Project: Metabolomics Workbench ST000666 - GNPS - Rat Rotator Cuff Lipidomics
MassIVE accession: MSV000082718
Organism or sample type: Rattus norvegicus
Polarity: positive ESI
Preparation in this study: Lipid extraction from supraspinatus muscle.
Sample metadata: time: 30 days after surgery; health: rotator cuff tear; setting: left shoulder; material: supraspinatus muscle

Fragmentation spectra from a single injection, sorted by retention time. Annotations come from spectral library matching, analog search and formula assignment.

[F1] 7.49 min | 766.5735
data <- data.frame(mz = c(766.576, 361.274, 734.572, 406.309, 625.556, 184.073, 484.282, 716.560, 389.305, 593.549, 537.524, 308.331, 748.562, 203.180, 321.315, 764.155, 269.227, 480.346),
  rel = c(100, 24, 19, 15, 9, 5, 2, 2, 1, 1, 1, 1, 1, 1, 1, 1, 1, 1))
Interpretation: The ion is C44H81NO7P+. (p = 0.98).
Peak formulas, by exact mass: 184.073 = C5H15NO4P+; 308.331 = C21H42N+; 361.274 = C23H37O3+; 389.305 = C25H41O3+; 406.309 = C21H45NO4P+; 484.282 = C25H43NO6P+; 537.524 = C35H69O3+; 593.549 = C38H73O4+; 625.556 = C42H73O3+; 716.560 = C40H79NO7P+ (loss of C4H2); 748.562 = C44H79NO6P+ (loss of H2O); 766.576 = precursor

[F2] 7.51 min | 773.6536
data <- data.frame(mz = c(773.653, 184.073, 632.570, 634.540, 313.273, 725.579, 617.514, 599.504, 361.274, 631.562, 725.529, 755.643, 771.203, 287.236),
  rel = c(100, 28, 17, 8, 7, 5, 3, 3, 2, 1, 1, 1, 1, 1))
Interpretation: Fragments are those of a sphingomyelin. Mass fits SM 39:1;O2, C44H89N2O6P, as [M+H]+. Sum composition; the individual chains are not resolved.
Peak formulas, by exact mass: 184.073 = C5H15NO4P+; 313.273 = C19H37O3+; 361.274 = C23H37O3+; 773.653 = precursor

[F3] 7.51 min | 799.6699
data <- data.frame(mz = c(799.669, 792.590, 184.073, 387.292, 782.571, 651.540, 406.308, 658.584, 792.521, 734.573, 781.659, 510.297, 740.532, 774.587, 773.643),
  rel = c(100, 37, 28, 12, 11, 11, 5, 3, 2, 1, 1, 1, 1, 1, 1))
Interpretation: Fragments are those of a sphingomyelin. Mass fits SM 41:2;O2, C46H91N2O6P, as [M+H]+. Sum composition; the individual chains are not resolved.
Peak formulas, by exact mass: 184.073 = C5H15NO4P+; 406.308 = C21H45NO4P+; 799.669 = precursor

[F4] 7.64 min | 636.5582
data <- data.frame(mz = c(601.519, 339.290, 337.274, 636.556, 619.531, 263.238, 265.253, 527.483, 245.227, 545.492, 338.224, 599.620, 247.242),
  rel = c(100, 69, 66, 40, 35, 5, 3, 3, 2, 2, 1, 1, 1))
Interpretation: DG 18:1_18:2, C39H70O5, [M+NH4]+; diacylglycerol by its class-specific fragments.
Peak formulas, by exact mass: 263.238 = C18H31O+; 337.274 = C21H37O3+; 339.290 = C21H39O3+; 601.519 = C39H69O4+ (loss of H2O + NH3); 619.531 = C39H71O5+ (loss of NH3); 636.556 = precursor

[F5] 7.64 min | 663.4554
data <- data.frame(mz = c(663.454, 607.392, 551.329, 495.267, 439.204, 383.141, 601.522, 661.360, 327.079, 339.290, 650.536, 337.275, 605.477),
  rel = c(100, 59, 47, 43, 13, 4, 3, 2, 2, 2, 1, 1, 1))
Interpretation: Level 2: Tris(2,4-di-tert-butylphenyl)phosphate | C42H63O4P | [M+H]+ | c1cc(OP(=O)(Oc2ccc(C(C)(C)C)cc2C(C)(C)C)Oc2ccc(C(C)(C)C)cc2C(C)(C)C)c(C(C)(C)C)cc1C(C)(C)C Stereochemistry is not determined.
Peak formulas, by exact mass: 383.141 = C22H24O4P+; 439.204 = C26H32O4P+; 495.267 = C30H40O4P+; 551.329 = C34H48O4P+; 607.392 = C38H56O4P+ (loss of C4H8); 663.454 = precursor

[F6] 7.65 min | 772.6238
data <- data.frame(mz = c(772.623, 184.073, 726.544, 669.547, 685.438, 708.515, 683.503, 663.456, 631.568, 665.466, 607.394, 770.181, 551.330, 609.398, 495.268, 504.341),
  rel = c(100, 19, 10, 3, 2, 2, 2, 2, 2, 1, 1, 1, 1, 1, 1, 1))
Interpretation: [M+H]+ of PC O-36:2, C44H86NO7P (rule-based lipid annotation).
Peak formulas, by exact mass: 184.073 = C5H15NO4P+; 631.568 = C41H75O4+; 772.623 = precursor

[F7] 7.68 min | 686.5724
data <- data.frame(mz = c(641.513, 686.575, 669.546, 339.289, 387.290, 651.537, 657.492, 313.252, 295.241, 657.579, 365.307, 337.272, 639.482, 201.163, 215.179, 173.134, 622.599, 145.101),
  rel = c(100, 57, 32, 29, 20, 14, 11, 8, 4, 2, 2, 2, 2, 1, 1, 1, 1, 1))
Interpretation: DG 18:1_22:5, C43H72O5, [M+NH4]+; diacylglycerol by its class-specific fragments.
Peak formulas, by exact mass: 313.252 = C22H33O+; 339.289 = C21H39O3+; 387.290 = C25H39O3+; 641.513 = C41H69O5+ (loss of C2H7N); 651.537 = C43H71O4+ (loss of H2O + NH3); 669.546 = C43H73O5+ (loss of NH3); 686.575 = precursor

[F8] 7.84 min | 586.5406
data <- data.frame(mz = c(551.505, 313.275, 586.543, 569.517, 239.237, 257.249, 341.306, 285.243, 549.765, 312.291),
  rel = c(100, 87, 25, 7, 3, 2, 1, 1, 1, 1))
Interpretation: diacylglycerol; DG 16:0_16:0; C35H68O5; [M+NH4]+. The spectrum gives chain length, not branching or attachment site.
Peak formulas, by exact mass: 313.275 = C19H37O3+; 551.505 = C35H67O4+ (loss of H2O + NH3); 569.517 = C35H69O5+ (loss of NH3); 586.543 = precursor

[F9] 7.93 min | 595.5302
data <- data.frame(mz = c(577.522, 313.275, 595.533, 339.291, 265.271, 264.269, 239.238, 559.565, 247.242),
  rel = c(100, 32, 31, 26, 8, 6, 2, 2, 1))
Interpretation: Best ion formula, uncertain: C37H71O5+.
Peak formulas, by exact mass: 313.275 = C19H37O3+; 339.291 = C21H39O3+; 577.522 = C37H69O4+ (loss of H2O); 595.533 = precursor

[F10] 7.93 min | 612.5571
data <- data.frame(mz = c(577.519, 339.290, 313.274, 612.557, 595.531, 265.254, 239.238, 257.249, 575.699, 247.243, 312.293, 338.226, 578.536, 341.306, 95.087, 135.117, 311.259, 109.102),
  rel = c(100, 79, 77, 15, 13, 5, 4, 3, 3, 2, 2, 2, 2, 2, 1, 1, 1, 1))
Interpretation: Fragments are those of a diacylglycerol. Mass fits DG 16:0_18:1, C37H70O5, as [M+NH4]+.
Peak formulas, by exact mass: 239.238 = C16H31O+; 265.254 = C18H33O+; 313.274 = C19H37O3+; 339.290 = C21H39O3+; 577.519 = C37H69O4+ (loss of H2O + NH3); 595.531 = C37H71O5+ (loss of NH3); 612.557 = precursor

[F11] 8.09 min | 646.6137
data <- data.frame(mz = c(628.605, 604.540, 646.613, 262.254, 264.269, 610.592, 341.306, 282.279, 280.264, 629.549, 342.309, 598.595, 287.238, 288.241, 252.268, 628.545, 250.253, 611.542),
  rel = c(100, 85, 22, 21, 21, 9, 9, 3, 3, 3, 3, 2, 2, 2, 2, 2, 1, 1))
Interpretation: C42H80NO3+; most likely C42H79NO3 as [M+H]+. No structure assigned. (p = 0.94).
Peak formulas, by exact mass: 262.254 = C18H32N+; 264.269 = C18H34N+; 341.306 = C21H41O3+; 610.592 = C42H76NO+ (loss of 2 H2O); 628.605 = C42H78NO2+ (loss of H2O); 646.613 = precursor

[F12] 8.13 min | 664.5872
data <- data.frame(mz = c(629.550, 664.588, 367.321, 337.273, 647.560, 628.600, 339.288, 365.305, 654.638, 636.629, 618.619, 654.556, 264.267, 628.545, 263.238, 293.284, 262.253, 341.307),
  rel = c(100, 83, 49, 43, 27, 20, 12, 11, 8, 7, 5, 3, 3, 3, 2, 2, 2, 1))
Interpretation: diacylglycerol; DG 18:2_20:1; C41H74O5; [M+NH4]+.
Peak formulas, by exact mass: 337.273 = C21H37O3+; 339.288 = C21H39O3+; 365.305 = C23H41O3+; 367.321 = C23H43O3+; 629.550 = C41H73O4+ (loss of H2O + NH3); 647.560 = C41H75O5+ (loss of NH3); 664.588 = precursor

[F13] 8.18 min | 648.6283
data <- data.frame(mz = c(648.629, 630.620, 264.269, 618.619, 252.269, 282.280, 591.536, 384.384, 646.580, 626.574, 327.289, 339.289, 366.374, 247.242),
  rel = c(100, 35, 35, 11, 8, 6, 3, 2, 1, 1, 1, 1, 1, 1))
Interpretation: ceramide; Cer 18:1;O2/24:1; C42H81NO3; [M+H]+.
Peak formulas, by exact mass: 252.269 = C17H34N+; 264.269 = C18H34N+; 282.280 = C18H36NO+; 384.384 = C24H50NO2+; 618.619 = C41H80NO2+ (loss of CH2O); 630.620 = C42H80NO2+ (loss of H2O); 648.629 = precursor

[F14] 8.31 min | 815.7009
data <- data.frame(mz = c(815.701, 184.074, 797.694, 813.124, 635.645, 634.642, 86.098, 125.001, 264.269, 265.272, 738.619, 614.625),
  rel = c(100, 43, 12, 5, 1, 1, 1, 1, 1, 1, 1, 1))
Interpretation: sphingomyelin; SM 42:1;O2; C47H95N2O6P; [M+H]+. Only the total of carbons and double bonds is known.
Peak formulas, by exact mass: 184.074 = C5H15NO4P+; 797.694 = C47H94N2O5P+ (loss of H2O); 815.701 = precursor

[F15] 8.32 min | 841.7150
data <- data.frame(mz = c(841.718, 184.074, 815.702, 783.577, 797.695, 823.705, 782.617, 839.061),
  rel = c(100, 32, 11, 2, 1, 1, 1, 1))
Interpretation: Fragments are those of a sphingomyelin. Mass fits SM 44:2;O2, C49H97N2O6P, as [M+H]+.
Peak formulas, by exact mass: 184.074 = C5H15NO4P+; 815.702 = C47H96N2O6P+ (loss of C2H2); 823.705 = C49H96N2O5P+ (loss of H2O); 841.718 = precursor

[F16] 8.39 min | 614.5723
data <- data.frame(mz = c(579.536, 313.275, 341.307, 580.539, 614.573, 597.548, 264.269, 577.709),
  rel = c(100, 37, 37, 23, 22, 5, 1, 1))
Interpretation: [M+NH4]+ of DG 16:0_18:0, C37H72O5 (rule-based lipid annotation). Branching and the place of the chain on the backbone are not determined.
Peak formulas, by exact mass: 313.275 = C19H37O3+; 341.307 = C21H41O3+; 579.536 = C37H71O4+ (loss of H2O + NH3); 597.548 = C37H73O5+ (loss of NH3); 614.573 = precursor

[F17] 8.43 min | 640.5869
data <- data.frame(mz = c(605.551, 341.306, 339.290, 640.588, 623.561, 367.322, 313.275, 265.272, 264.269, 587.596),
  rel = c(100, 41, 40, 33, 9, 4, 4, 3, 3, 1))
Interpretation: [M+NH4]+ of DG 18:0_18:1, C39H74O5 (rule-based lipid annotation).
Peak formulas, by exact mass: 339.290 = C21H39O3+; 341.306 = C21H41O3+; 605.551 = C39H73O4+ (loss of H2O + NH3); 623.561 = C39H75O5+ (loss of NH3); 640.588 = precursor

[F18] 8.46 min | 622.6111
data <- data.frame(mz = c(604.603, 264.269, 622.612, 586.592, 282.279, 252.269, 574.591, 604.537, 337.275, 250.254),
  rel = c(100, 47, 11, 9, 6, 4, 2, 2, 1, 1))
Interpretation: Level 3: Cer 18:1;O2/22:0 | C40H79NO3 | [M+H]+.
Peak formulas, by exact mass: 264.269 = C18H34N+; 282.279 = C18H36NO+; 586.592 = C40H76NO+ (loss of 2 H2O); 604.603 = C40H78NO2+ (loss of H2O); 622.612 = precursor

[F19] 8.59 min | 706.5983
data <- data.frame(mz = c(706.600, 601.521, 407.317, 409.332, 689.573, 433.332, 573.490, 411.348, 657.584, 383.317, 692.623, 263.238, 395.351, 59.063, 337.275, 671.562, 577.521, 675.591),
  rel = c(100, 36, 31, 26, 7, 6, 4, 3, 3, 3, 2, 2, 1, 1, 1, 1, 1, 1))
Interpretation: C43H80NO6+; most likely C43H76O6 as [M+NH4]+. No structure assigned. (p = 0.98).
Peak formulas, by exact mass: 263.238 = C18H31O+; 383.317 = C23H43O4+; 407.317 = C25H43O4+; 409.332 = C25H45O4+; 411.348 = C25H47O4+; 433.332 = C27H45O4+; 573.490 = C37H65O4+; 601.521 = C39H69O4+; 689.573 = C43H77O6+ (loss of NH3); 706.600 = precursor

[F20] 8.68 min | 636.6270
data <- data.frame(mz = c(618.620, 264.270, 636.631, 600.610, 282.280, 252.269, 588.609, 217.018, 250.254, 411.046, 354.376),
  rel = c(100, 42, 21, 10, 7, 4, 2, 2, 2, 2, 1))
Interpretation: Fragments are those of a ceramide. Mass fits Cer 18:1;O2/23:0, C41H81NO3, as [M+H]+.
Peak formulas, by exact mass: 264.270 = C18H34N+; 282.280 = C18H36NO+; 600.610 = C41H78NO+ (loss of 2 H2O); 618.620 = C41H80NO2+ (loss of H2O); 636.631 = precursor

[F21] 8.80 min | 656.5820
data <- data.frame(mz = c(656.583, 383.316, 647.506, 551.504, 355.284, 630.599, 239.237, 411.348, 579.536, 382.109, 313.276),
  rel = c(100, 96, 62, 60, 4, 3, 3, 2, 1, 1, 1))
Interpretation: C39H78NO6+; most likely C39H74O6 as [M+NH4]+. No structure assigned. (p = 0.94).
Peak formulas, by exact mass: 355.284 = C21H39O4+; 383.316 = C23H43O4+; 551.504 = C35H67O4+; 656.583 = precursor

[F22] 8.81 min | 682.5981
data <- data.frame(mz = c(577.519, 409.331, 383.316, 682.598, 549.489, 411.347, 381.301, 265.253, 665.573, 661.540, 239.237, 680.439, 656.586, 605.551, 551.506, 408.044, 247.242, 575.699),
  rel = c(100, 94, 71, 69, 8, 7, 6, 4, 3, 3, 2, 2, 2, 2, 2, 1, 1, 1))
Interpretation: Level 3: TG 38:1 | C41H76O6 | [M+NH4]+. Sum composition; the individual chains are not resolved.
Peak formulas, by exact mass: 265.253 = C18H33O+; 381.301 = C23H41O4+; 383.316 = C23H43O4+; 409.331 = C25H45O4+; 411.347 = C25H47O4+; 549.489 = C35H65O4+; 577.519 = C37H69O4+; 682.598 = precursor

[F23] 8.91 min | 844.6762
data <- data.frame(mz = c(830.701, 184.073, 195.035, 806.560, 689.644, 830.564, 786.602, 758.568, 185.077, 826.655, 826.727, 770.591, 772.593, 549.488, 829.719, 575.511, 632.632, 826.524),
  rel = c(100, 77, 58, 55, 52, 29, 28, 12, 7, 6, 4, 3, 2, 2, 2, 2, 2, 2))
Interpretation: phosphatidylcholine; PC 40:1; C48H94NO8P; [M+H]+. Only the total of carbons and double bonds is known.
Peak formulas, by exact mass: 184.073 = C5H15NO4P+; 689.644 = C45H85O4+; 758.568 = C42H81NO8P+ (loss of C6H14); 786.602 = C44H85NO8P+ (loss of C4H10)

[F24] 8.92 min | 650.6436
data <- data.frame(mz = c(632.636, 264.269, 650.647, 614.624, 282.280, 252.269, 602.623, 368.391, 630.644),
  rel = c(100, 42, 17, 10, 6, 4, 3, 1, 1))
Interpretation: [M+H]+ of Cer 18:1;O2/24:0, C42H83NO3 (rule-based lipid annotation). Double-bond positions are not determined.
Peak formulas, by exact mass: 252.269 = C17H34N+; 264.269 = C18H34N+; 282.280 = C18H36NO+; 614.624 = C42H80NO+ (loss of 2 H2O); 632.636 = C42H82NO2+ (loss of H2O); 650.647 = precursor

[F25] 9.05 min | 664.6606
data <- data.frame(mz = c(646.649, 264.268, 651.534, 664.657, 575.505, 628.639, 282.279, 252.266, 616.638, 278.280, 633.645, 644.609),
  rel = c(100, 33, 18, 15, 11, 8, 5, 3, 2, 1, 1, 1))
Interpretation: [M+H]+ of Cer 18:1;O2/25:0, C43H85NO3 (rule-based lipid annotation). Double-bond positions are not determined.
Peak formulas, by exact mass: 264.268 = C18H34N+; 282.279 = C18H36NO+; 628.639 = C43H82NO+ (loss of 2 H2O); 646.649 = C43H84NO2+ (loss of H2O); 664.657 = precursor

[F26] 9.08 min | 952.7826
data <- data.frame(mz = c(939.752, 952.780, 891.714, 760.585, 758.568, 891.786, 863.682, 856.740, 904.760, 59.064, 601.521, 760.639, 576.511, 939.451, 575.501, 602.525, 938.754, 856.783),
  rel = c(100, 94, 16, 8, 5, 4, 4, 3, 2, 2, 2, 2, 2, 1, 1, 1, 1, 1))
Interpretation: No confident match or formula.

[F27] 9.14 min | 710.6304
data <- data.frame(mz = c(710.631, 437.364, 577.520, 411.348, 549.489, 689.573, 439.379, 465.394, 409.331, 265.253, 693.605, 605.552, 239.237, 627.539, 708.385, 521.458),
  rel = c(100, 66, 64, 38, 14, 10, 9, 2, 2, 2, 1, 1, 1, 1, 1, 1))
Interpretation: Lipid: TG 40:1 (C43H80O6, [M+NH4]+).
Peak formulas, by exact mass: 411.348 = C25H47O4+; 437.364 = C27H49O4+; 439.379 = C27H51O4+; 549.489 = C35H65O4+; 577.520 = C37H69O4+; 710.631 = precursor

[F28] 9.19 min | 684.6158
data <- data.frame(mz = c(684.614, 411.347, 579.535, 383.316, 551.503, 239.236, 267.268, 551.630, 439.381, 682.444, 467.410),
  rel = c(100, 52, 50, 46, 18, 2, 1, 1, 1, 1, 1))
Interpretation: Lipid: TG 38:0 (C41H78O6, [M+NH4]+). Sum composition; the individual chains are not resolved.
Peak formulas, by exact mass: 383.316 = C23H43O4+; 411.347 = C25H47O4+; 551.503 = C35H67O4+; 579.535 = C37H71O4+; 684.614 = precursor

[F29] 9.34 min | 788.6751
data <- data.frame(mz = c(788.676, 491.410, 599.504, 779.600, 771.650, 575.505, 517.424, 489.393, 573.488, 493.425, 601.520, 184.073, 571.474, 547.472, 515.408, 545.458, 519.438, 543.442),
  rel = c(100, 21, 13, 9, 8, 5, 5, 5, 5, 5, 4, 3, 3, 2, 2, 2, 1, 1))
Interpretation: triacylglycerol; TG 46:4; C49H86O6; [M+NH4]+. Only the total of carbons and double bonds is known.
Peak formulas, by exact mass: 489.393 = C31H53O4+; 491.410 = C31H55O4+; 493.425 = C31H57O4+; 515.408 = C33H55O4+; 517.424 = C33H57O4+; 543.442 = C35H59O4+; 545.458 = C35H61O4+; 547.472 = C35H63O4+; 571.474 = C37H63O4+; 573.488 = C37H65O4+; 575.505 = C37H67O4+; 599.504 = C39H67O4+; 601.520 = C39H69O4+; 771.650 = C49H87O6+ (loss of NH3); 788.676 = precursor
